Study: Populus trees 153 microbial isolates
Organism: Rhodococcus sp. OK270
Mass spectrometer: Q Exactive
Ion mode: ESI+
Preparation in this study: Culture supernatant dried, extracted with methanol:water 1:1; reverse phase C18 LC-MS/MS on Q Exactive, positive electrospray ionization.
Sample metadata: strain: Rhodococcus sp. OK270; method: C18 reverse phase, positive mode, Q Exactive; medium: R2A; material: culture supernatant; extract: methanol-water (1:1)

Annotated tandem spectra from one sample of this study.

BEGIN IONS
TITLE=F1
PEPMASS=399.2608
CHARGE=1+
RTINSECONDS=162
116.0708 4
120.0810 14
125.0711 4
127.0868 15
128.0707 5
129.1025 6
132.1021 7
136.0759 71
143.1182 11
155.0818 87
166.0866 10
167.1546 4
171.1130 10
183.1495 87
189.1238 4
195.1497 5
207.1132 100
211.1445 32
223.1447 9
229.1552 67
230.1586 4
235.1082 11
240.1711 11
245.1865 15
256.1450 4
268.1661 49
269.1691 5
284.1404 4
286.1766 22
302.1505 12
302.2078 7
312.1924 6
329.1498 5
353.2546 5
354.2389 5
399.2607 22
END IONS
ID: Likely formula C19H34N4O5 ([M+H]+, ion C19H35N4O5+). Estimated probability 0.98.
Annotated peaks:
  m/z 116.0708 C5H10NO2+
  m/z 127.0868 C6H11N2O+
  m/z 128.0707 C6H10NO2+
  m/z 132.1021 C6H14NO2+
  m/z 136.0759 C8H10NO+
  m/z 143.1182 C7H15N2O+
  m/z 155.0818 C7H11N2O2+
  m/z 166.0866 C9H12NO2+
  m/z 171.1130 C8H15N2O2+
  m/z 183.1495 C10H19N2O+
  m/z 189.1238 C8H17N2O3+
  m/z 195.1497 C11H19N2O+
  m/z 207.1132 C11H15N2O2+ loss of C8H20N2O3
  m/z 211.1445 C11H19N2O2+ loss of C8H16N2O3
  m/z 223.1447 C12H19N2O2+ loss of C7H16N2O3
  m/z 229.1552 C11H21N2O3+ loss of C8H14N2O2
  m/z 240.1711 C12H22N3O2+ loss of C7H13NO3
  m/z 245.1865 C12H25N2O3+ loss of C7H10N2O2
  m/z 268.1661 C13H22N3O3+ loss of C6H13NO2
  m/z 286.1766 C13H24N3O4+ loss of C6H11NO
  m/z 302.2078 C14H28N3O4+ loss of C5H7NO
  m/z 312.1924 C15H26N3O4+ loss of C4H9NO
  m/z 353.2546 C18H33N4O3+ loss of CH2O2
  m/z 354.2389 C18H32N3O4+ loss of CH3NO
  m/z 399.2607 precursor

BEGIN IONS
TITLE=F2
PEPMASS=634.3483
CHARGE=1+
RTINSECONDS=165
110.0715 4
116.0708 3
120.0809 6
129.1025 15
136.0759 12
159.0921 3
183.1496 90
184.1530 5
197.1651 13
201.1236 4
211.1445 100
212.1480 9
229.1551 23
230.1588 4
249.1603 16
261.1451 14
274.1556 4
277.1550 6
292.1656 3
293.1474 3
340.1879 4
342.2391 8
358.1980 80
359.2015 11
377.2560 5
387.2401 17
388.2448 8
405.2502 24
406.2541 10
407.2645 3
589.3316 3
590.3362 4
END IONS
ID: Likely formula C31H47N5O9 ([M+H]+, ion C31H48N5O9+). Likely class: Polypeptides. Estimated probability 0.94.
Annotated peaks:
  m/z 110.0715 C5H8N3+
  m/z 136.0759 C8H10NO+
  m/z 183.1496 C10H19N2O+
  m/z 197.1651 C11H21N2O+
  m/z 211.1445 C11H19N2O2+
  m/z 229.1551 C11H21N2O3+
  m/z 249.1603 C14H21N2O2+
  m/z 261.1451 C11H21N2O5+
  m/z 277.1550 C15H21N2O3+
  m/z 340.1879 C16H26N3O5+
  m/z 342.2391 C17H32N3O4+
  m/z 358.1980 C16H28N3O6+
  m/z 377.2560 C20H33N4O3+
  m/z 387.2401 C21H31N4O3+

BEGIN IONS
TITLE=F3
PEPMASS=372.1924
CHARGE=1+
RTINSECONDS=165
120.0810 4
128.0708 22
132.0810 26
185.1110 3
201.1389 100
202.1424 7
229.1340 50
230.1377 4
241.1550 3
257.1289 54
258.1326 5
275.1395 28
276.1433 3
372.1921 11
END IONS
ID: Likely formula C20H25N3O4 ([M+H]+, ion C20H26N3O4+). Estimated probability 0.98.
Annotated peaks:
  m/z 128.0708 C6H10NO2+
  m/z 132.0810 C9H10N+
  m/z 201.1389 C13H17N2+ loss of C7H9NO4
  m/z 229.1340 C14H17N2O+ loss of C6H9NO3
  m/z 257.1289 C15H17N2O2+ loss of C5H9NO2
  m/z 275.1395 C15H19N2O3+ loss of C5H7NO
  m/z 372.1921 precursor

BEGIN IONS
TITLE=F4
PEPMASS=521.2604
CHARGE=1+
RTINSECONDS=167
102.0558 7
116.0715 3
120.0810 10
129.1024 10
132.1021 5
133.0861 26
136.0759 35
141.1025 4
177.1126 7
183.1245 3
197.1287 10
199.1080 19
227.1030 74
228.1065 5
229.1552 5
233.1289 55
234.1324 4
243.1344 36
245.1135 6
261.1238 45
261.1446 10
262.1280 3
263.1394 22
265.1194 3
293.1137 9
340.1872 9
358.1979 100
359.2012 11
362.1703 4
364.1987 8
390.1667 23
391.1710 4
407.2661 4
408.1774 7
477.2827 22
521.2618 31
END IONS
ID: Likely formula C25H36N4O8 ([M+H]+, ion C25H37N4O8+). Estimated probability 0.99.
Annotated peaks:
  m/z 102.0558 C4H8NO2+
  m/z 132.1021 C6H14NO2+
  m/z 133.0861 C6H13O3+
  m/z 136.0759 C8H10NO+
  m/z 141.1025 C7H13N2O+
  m/z 177.1126 C8H17O4+
  m/z 197.1287 C10H17N2O2+
  m/z 199.1080 C9H15N2O3+
  m/z 227.1030 C10H15N2O4+
  m/z 229.1552 C11H21N2O3+
  m/z 233.1289 C13H17N2O2+
  m/z 243.1344 C11H19N2O4+
  m/z 245.1135 C10H17N2O5+
  m/z 261.1238 C14H17N2O3+
  m/z 261.1446 C11H21N2O5+
  m/z 263.1394 C14H19N2O3+
  m/z 293.1137 C14H17N2O5+
  m/z 340.1872 C16H26N3O5+ loss of C9H11NO3
  m/z 358.1979 C16H28N3O6+ loss of C9H9NO2
  m/z 390.1667 C19H24N3O6+ loss of C6H13NO2
  m/z 407.2661 C21H35N4O4+ loss of C4H2O4
  m/z 408.1774 C19H26N3O7+ loss of C6H11NO
  m/z 521.2618 precursor

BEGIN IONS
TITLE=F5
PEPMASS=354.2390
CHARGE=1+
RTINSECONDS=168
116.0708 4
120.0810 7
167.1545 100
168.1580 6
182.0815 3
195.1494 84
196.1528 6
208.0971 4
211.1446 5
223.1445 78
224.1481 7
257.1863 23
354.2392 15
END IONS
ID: Likely formula C18H31N3O4 ([M+H]+, ion C18H32N3O4+). Estimated probability 0.92.
Annotated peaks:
  m/z 116.0708 C5H10NO2+
  m/z 167.1545 C10H19N2+ loss of C8H13NO4
  m/z 195.1494 C11H19N2O+ loss of C7H13NO3
  m/z 208.0971 C11H14NO3+ loss of C7H18N2O
  m/z 211.1446 C11H19N2O2+ loss of C7H13NO2
  m/z 223.1445 C12H19N2O2+ loss of C6H13NO2
  m/z 257.1863 C13H25N2O3+ loss of C5H7NO
  m/z 354.2392 precursor

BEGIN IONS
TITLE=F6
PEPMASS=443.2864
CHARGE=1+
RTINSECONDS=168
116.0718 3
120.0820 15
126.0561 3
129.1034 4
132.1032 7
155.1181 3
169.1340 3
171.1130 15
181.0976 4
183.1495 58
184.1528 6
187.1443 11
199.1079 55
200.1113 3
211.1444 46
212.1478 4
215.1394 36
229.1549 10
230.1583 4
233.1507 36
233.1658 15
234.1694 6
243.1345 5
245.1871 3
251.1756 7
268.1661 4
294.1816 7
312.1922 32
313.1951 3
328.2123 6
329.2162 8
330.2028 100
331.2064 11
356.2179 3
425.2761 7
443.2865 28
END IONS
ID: Likely formula C21H38N4O6 ([M+H]+, ion C21H39N4O6+). Estimated probability 1.00.
Annotated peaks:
  m/z 171.1130 C8H15N2O2+
  m/z 181.0976 C9H13N2O2+
  m/z 183.1495 C10H19N2O+
  m/z 187.1443 C9H19N2O2+
  m/z 199.1079 C9H15N2O3+
  m/z 211.1444 C11H19N2O2+
  m/z 215.1394 C10H19N2O3+
  m/z 229.1549 C11H21N2O3+
  m/z 233.1507 C10H21N2O4+
  m/z 233.1658 C14H21N2O+
  m/z 243.1345 C11H19N2O4+
  m/z 251.1756 C14H23N2O2+ loss of C7H16N2O4
  m/z 268.1661 C13H22N3O3+ loss of C8H17NO3
  m/z 294.1816 C15H24N3O3+ loss of C6H15NO3
  m/z 312.1922 C15H26N3O4+ loss of C6H13NO2
  m/z 328.2123 C17H30NO5+ loss of C4H9N3O
  m/z 330.2028 C15H28N3O5+ loss of C6H11NO
  m/z 425.2761 C21H37N4O5+ loss of H2O
  m/z 443.2865 precursor

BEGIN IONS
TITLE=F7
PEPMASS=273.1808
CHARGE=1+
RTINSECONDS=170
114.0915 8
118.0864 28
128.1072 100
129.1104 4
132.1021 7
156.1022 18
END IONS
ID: Likely formula C13H24N2O4 ([M+H]+, ion C13H25N2O4+). Estimated probability 0.99.
Annotated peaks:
  m/z 114.0915 C6H12NO+ loss of C7H13NO3
  m/z 118.0864 C5H12NO2+ loss of C8H13NO2
  m/z 128.1072 C7H14NO+ loss of C6H11NO3
  m/z 132.1021 C6H14NO2+ loss of C7H11NO2
  m/z 156.1022 C8H14NO2+ loss of C5H11NO2

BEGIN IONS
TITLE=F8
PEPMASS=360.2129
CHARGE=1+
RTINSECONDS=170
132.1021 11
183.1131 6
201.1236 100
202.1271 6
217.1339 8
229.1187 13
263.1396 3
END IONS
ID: Likely formula C16H29N3O6 ([M+H]+, ion C16H30N3O6+). Estimated probability 0.99.
Annotated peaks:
  m/z 132.1021 C6H14NO2+
  m/z 183.1131 C9H15N2O2+ loss of C7H15NO4
  m/z 201.1236 C9H17N2O3+ loss of C7H13NO3
  m/z 217.1339 C13H17N2O+ loss of C3H13NO5
  m/z 229.1187 C10H17N2O4+ loss of C6H13NO2

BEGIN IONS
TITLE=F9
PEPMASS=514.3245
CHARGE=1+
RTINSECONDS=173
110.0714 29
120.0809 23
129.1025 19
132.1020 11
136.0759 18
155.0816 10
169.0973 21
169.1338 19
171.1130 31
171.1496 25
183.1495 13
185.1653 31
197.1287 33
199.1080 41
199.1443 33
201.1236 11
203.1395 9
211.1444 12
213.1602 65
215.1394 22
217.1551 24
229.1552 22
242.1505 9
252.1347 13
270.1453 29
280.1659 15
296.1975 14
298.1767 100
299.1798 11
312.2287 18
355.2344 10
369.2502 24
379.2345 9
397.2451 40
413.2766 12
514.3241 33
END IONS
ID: Likely formula C24H43N5O7 ([M+H]+, ion C24H44N5O7+). Likely class: Polypeptides. Estimated probability 0.93.
Annotated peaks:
  m/z 110.0714 C5H8N3+
  m/z 132.1020 C6H14NO2+
  m/z 136.0759 C8H10NO+
  m/z 155.0816 C7H11N2O2+
  m/z 169.0973 C8H13N2O2+
  m/z 169.1338 C9H17N2O+
  m/z 171.1130 C8H15N2O2+
  m/z 171.1496 C9H19N2O+
  m/z 183.1495 C10H19N2O+
  m/z 185.1653 C10H21N2O+
  m/z 197.1287 C10H17N2O2+
  m/z 199.1080 C9H15N2O3+
  m/z 199.1443 C10H19N2O2+
  m/z 201.1236 C9H17N2O3+
  m/z 203.1395 C9H19N2O3+
  m/z 211.1444 C11H19N2O2+
  m/z 213.1602 C11H21N2O2+
  m/z 215.1394 C10H19N2O3+
  m/z 217.1551 C10H21N2O3+
  m/z 229.1552 C11H21N2O3+
  m/z 242.1505 C11H20N3O3+
  m/z 252.1347 C12H18N3O3+
  m/z 270.1453 C12H20N3O4+
  m/z 280.1659 C14H22N3O3+
  m/z 296.1975 C15H26N3O3+
  m/z 298.1767 C14H24N3O4+
  m/z 312.2287 C16H30N3O3+
  m/z 355.2344 C17H31N4O4+ loss of C7H13NO3
  m/z 369.2502 C18H33N4O4+ loss of C6H11NO3
  m/z 379.2345 C19H31N4O4+ loss of C5H13NO3
  m/z 397.2451 C19H33N4O5+ loss of C5H11NO2
  m/z 413.2766 C20H37N4O5+ loss of C4H7NO2
  m/z 514.3241 precursor

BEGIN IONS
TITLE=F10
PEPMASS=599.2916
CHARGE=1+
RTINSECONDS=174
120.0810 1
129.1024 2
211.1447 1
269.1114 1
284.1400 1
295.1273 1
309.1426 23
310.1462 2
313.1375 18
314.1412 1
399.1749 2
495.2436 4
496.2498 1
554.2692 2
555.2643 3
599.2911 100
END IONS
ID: No confident match or formula.

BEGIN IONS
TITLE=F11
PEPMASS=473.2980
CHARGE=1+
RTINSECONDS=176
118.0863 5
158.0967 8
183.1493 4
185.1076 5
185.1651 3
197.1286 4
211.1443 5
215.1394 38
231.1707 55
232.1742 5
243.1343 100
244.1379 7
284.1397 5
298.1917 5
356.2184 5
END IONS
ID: Likely formula C22H40N4O7 ([M+H]+, ion C22H41N4O7+). Estimated probability 0.99.
Annotated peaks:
  m/z 118.0863 C5H12NO2+
  m/z 158.0967 C11H12N+
  m/z 183.1493 C10H19N2O+
  m/z 185.1076 C12H13N2+
  m/z 211.1443 C11H19N2O2+
  m/z 215.1394 C10H19N2O3+
  m/z 231.1707 C11H23N2O3+
  m/z 243.1343 C11H19N2O4+
  m/z 356.2184 C17H30N3O5+ loss of C5H11NO2

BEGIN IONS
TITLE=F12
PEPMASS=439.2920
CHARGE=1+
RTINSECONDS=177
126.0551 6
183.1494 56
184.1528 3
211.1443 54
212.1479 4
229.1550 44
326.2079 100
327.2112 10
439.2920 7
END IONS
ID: Likely formula C22H38N4O5 ([M+H]+, ion C22H39N4O5+). Estimated probability 1.00.
Annotated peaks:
  m/z 126.0551 C6H8NO2+
  m/z 183.1494 C10H19N2O+
  m/z 211.1443 C11H19N2O2+
  m/z 229.1550 C11H21N2O3+
  m/z 326.2079 C16H28N3O4+ loss of C6H11NO
  m/z 439.2920 precursor
Ranked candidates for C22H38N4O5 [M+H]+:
  CC(C)CC(N)C(=O)N1CCCC1C(=O)N1CCCC1C(=O)NC(CC(C)C)C(=O)O (0.09)
  CCC(C)C(N)C(=O)N1CCCC1C(=O)N1CCCC1C(=O)NC(CC(C)C)C(=O)O (in silico) (0.07)
  CCC(C)C(NC(=O)C1CCCN1C(=O)C1CCCN1C(=O)C(N)CC(C)C)C(=O)O (in silico) (0.04)
  CCC(C)C(N)C(=O)N1CCCC1C(=O)N1CCCC1C(=O)NC(C(=O)O)C(C)CC (in silico) (0.04)
  not listed (0.76)

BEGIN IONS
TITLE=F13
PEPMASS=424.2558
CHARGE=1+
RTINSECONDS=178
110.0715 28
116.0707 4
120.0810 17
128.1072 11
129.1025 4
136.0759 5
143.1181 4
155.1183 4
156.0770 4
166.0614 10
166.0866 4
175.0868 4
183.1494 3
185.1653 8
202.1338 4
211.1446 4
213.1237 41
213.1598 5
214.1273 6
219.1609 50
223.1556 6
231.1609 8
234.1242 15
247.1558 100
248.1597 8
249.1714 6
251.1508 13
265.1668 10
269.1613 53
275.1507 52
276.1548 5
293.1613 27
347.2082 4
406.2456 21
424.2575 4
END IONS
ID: Likely formula C20H33N5O5 ([M+H]+, ion C20H34N5O5+). Estimated probability 0.95.
Annotated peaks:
  m/z 110.0715 C5H8N3+
  m/z 128.1072 C7H14NO+
  m/z 136.0759 C8H10NO+
  m/z 166.0614 C7H8N3O2+
  m/z 166.0866 C9H12NO2+
  m/z 185.1653 C10H21N2O+
  m/z 202.1338 C12H16N3+
  m/z 213.1237 C10H17N2O3+
  m/z 213.1598 C11H21N2O2+
  m/z 219.1609 C12H19N4+
  m/z 223.1556 C11H19N4O+
  m/z 231.1609 C13H19N4+ loss of C7H15NO5
  m/z 234.1242 C12H16N3O2+ loss of C8H18N2O3
  m/z 247.1558 C13H19N4O+ loss of C7H15NO4
  m/z 249.1714 C13H21N4O+ loss of C7H13NO4
  m/z 251.1508 C12H19N4O2+ loss of C8H15NO3
  m/z 265.1668 C13H21N4O2+ loss of C7H13NO3
  m/z 269.1613 C12H21N4O3+ loss of C8H13NO2
  m/z 275.1507 C14H19N4O2+ loss of C6H15NO3
  m/z 293.1613 C14H21N4O3+ loss of C6H13NO2
  m/z 347.2082 C18H27N4O3+ loss of C2H7NO2
  m/z 406.2456 C20H32N5O4+ loss of H2O
  m/z 424.2575 precursor

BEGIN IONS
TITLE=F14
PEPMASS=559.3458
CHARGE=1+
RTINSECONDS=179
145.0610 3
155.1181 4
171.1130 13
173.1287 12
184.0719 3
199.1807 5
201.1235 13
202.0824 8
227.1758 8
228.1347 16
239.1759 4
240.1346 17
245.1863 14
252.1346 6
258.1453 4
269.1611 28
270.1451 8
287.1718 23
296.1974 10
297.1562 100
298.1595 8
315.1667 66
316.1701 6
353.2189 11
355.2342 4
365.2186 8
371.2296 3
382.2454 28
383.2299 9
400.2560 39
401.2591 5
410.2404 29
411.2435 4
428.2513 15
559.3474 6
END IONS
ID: Likely formula C25H46N6O8 ([M+H]+, ion C25H47N6O8+). Estimated probability 0.98.
Annotated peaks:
  m/z 155.1181 C8H15N2O+
  m/z 171.1130 C8H15N2O2+
  m/z 173.1287 C8H17N2O2+
  m/z 199.1807 C11H23N2O+
  m/z 201.1235 C9H17N2O3+
  m/z 202.0824 C7H12N3O4+
  m/z 227.1758 C12H23N2O2+
  m/z 228.1347 C10H18N3O3+
  m/z 239.1759 C13H23N2O2+
  m/z 240.1346 C11H18N3O3+
  m/z 245.1863 C12H25N2O3+
  m/z 252.1346 C12H18N3O3+
  m/z 269.1611 C12H21N4O3+
  m/z 270.1451 C12H20N3O4+
  m/z 287.1718 C12H23N4O4+
  m/z 296.1974 C15H26N3O3+
  m/z 297.1562 C13H21N4O4+
  m/z 315.1667 C13H23N4O5+
  m/z 353.2189 C17H29N4O4+
  m/z 383.2299 C18H31N4O5+ loss of C7H16N2O3
  m/z 400.2560 C18H34N5O5+ loss of C7H13NO3
  m/z 410.2404 C19H32N5O5+ loss of C6H15NO3
  m/z 428.2513 C19H34N5O6+ loss of C6H13NO2
  m/z 559.3474 precursor

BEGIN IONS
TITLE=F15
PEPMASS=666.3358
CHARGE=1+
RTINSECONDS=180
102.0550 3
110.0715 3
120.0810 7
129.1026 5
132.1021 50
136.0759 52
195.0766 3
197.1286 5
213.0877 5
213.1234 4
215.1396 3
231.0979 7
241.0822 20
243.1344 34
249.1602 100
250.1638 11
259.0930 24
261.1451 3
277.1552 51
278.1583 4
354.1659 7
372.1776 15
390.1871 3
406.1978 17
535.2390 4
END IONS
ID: Likely formula C31H47N5O11 ([M+H]+, ion C31H48N5O11+). Likely class: Polypeptides. Estimated probability 0.97.
Annotated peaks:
  m/z 132.1021 C6H14NO2+
  m/z 136.0759 C8H10NO+
  m/z 197.1286 C10H17N2O2+
  m/z 213.0877 C9H13N2O4+
  m/z 231.0979 C9H15N2O5+
  m/z 241.0822 C10H13N2O5+
  m/z 243.1344 C11H19N2O4+
  m/z 249.1602 C14H21N2O2+
  m/z 259.0930 C10H15N2O6+
  m/z 277.1552 C15H21N2O3+
  m/z 354.1659 C16H24N3O6+
  m/z 372.1776 C16H26N3O7+
  m/z 406.1978 C20H28N3O6+

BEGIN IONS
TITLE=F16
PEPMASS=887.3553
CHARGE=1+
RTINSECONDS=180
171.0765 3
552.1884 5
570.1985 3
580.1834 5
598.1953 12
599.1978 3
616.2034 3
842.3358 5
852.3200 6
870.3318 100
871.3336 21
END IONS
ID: Not annotated.

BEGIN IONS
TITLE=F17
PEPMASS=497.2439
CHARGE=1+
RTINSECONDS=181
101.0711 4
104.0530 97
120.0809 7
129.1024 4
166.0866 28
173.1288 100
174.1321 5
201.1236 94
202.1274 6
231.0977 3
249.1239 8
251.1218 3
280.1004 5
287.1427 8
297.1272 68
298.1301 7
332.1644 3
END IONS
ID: Likely formula C23H36N4O6S ([M+H]+, ion C23H37N4O6S+). Estimated probability 1.00.
Annotated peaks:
  m/z 104.0530 C4H10NS+
  m/z 166.0866 C9H12NO2+
  m/z 173.1288 C8H17N2O2+
  m/z 201.1236 C9H17N2O3+
  m/z 249.1239 C13H17N2O3+
  m/z 280.1004 C14H18NO3S+
  m/z 297.1272 C14H21N2O3S+

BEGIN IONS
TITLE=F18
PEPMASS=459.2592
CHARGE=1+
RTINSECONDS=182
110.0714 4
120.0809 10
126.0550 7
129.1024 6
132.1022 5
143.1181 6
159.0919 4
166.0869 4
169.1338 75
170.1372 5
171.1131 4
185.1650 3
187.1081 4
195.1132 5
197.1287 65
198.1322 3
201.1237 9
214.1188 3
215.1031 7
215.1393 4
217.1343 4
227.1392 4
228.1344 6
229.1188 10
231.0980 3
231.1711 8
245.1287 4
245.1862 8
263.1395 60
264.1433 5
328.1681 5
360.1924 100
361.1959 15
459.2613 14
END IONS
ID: Likely formula C24H34N4O5 ([M+H]+, ion C24H35N4O5+). Estimated probability 0.96.
Annotated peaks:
  m/z 126.0550 C6H8NO2+
  m/z 132.1022 C6H14NO2+
  m/z 143.1181 C7H15N2O+
  m/z 159.0919 C10H11N2+
  m/z 169.1338 C9H17N2O+
  m/z 187.1081 C8H15N2O3+
  m/z 195.1132 C10H15N2O2+
  m/z 197.1287 C10H17N2O2+
  m/z 201.1237 C9H17N2O3+
  m/z 215.1031 C9H15N2O4+
  m/z 228.1344 C10H18N3O3+
  m/z 229.1188 C10H17N2O4+
  m/z 231.1711 C11H23N2O3+
  m/z 245.1862 C12H25N2O3+
  m/z 263.1395 C14H19N2O3+ loss of C10H16N2O2
  m/z 360.1924 C19H26N3O4+ loss of C5H9NO
  m/z 459.2613 precursor
Ranked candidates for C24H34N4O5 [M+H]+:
  CC(C)C(N)C(=O)N1CCCC1C(=O)N1CCCC1C(=O)NC(Cc1ccccc1)C(=O)O (in silico) (0.23)
  not listed (0.77)
